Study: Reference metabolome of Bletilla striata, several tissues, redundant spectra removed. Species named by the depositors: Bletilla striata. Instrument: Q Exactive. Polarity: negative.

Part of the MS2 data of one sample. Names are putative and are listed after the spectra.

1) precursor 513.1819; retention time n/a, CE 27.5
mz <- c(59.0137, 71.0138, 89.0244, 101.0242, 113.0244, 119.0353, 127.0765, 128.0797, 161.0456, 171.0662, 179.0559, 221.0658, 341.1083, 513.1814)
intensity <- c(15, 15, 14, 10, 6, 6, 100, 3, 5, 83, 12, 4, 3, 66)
annotation <- c("C2H3O2-", "C3H3O2-", "C3H5O3-", "C4H5O3-", "C5H5O3-", "C4H7O4-", "C7H11O2-", NA, "C6H9O5-", "C8H11O4-", "C6H11O6-", NA, NA, "C20H33O15- (precursor)")
2) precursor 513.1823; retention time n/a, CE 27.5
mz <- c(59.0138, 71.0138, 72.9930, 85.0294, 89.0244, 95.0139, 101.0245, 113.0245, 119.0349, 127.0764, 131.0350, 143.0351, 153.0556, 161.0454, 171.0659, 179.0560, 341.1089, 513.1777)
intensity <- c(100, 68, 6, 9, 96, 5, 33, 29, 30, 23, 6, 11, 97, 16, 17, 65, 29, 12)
annotation <- c("C2H3O2-", "C3H3O2-", "C2HO3-", "C4H5O2-", "C3H5O3-", "C5H3O2-", "C4H5O3-", "C5H5O3-", "C4H7O4-", "C7H11O2-", "C5H7O4-", "C6H7O4-", "C8H9O3-", "C6H9O5-", "C8H11O4-", "C6H11O6-", "C12H21O11- loss of C8H12O4", NA)
3) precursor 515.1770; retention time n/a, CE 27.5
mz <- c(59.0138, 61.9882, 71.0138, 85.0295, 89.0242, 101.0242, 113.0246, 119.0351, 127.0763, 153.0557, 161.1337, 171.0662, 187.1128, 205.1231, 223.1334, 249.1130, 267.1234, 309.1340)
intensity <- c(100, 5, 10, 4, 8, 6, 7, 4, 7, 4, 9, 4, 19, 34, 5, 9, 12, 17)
annotation <- c("C2H3O2-", NA, "C3H3O2-", "C4H5O2-", "C3H5O3-", "C4H5O3-", "C5H5O3-", NA, "C7H11O2-", "C8H9O3-", "C12H17-", "C8H11O4-", "C13H15O-", "C13H17O2-", NA, NA, NA, NA)

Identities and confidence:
1 (513.1819): Likely formula C20H34O15 ([M-H]-, ion C20H33O15-).
2 (513.1823): Likely formula C20H34O15 ([M-H]-, ion C20H33O15-).
3 (515.1770): Likely formula C23H32O13 ([M-H]-, ion C23H31O13-).
